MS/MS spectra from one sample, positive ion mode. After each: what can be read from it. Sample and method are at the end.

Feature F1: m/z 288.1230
86.097:42[C5H12N+] 122.061:71[C7H8NO+] 131.050:90[C9H7O+] 163.076:428[C10H11O2+] 193.087:65[C11H13O3+ (loss of C5H5NO)] 224.108:115[C15H14NO+ (loss of CH2O2 + H2O)] 225.103:58 242.118:47[C15H16NO2+ (loss of CH2O2)] 252.103:71[C16H14NO2+ (loss of 2 H2O)] 270.113:999[C16H16NO3+ (loss of H2O)] 271.115:80 288.123:486[precursor]
What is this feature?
Ion C16H18NO4+, likely [M+H]+ of C16H17NO4; structure open. RT 469 s.

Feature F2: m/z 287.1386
70.066:138[C4H8N+] 72.082:86[C4H10N+] 81.034:70[C5H5O+] 86.097:334[C5H12N+] 99.045:55[C5H7O2+] 111.045:61[C6H7O2+] 112.076:246[C6H10NO+] 116.071:159[C5H10NO2+] 120.081:84[C8H10N+] 122.061:71[C7H8NO+] 131.050:103[C9H7O+] 144.103:86[C7H14NO2+] 162.055:42[C9H8NO2+] 163.076:438[C10H11O2+] 177.103:90[C10H13N2O+] 184.134:65 224.109:99[C15H14NO+ (loss of CH5NO2)] 241.098:148[C14H13N2O2+ (loss of C2H6O)] 242.121:54 252.102:63 259.108:414[C14H15N2O3+ (loss of C2H4)] 259.144:113 270.113:999[C16H16NO3+ (loss of NH3)] 287.140:851[precursor]
What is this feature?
Ion C16H19N2O3+, likely [M+H]+ of C16H18N2O3; structure open. RT 469 s.

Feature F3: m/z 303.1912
70.066:118[C4H8N+] 72.082:103[C4H10N+] 84.045:52[C4H6NO+] 86.097:681[C5H12N+] 87.100:56 88.040:48[C3H6NO2+] 96.045:155[C5H6NO+] 98.097:52[C6H12N+] 102.056:41[C4H8NO2+] 114.092:41[C6H12NO+] 130.051:72[C5H8NO3+] 132.103:116[C6H14NO2+] 134.097:43[C9H12N+] 136.113:119[C9H14N+] 137.060:93[C8H9O2+] 144.067:79[C6H10NO3+] 144.102:999[C7H14NO2+] 145.106:88 146.108:42 160.097:42[C7H14NO3+] 162.092:41[C10H12NO+] 164.107:168[C10H14NO+] 178.087:152 194.118:63[C11H16NO2+] 200.129:143[C10H18NO3+] 204.124:85[C9H18NO4+ (loss of C5H9NO)] 211.181:42[C12H23N2O+ (loss of C2H4O4)] 218.139:51[C10H20NO4+ (loss of C4H7NO)] 257.186:169[C13H25N2O3+ (loss of CH2O2)] 258.135:137[C12H20NO5+ (loss of C2H7N)] 259.145:61 267.208:328 275.140:104 285.125:70 285.219:543 286.109:54
What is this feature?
Ion C14H27N2O5+, likely [M+H]+ of C14H26N2O5; structure open. RT 469 s.

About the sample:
Source given for the study: cereal vinegar sediment (food)
Instrument: Q Exactive HF-X
Method: positive mode, HSS T3, Q Exactive HF-X
Material: cereal vinegar sediment
Extract: 80% methanol
Project: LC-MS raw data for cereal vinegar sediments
Keywords: cereal vinegar sediment, LC-MS
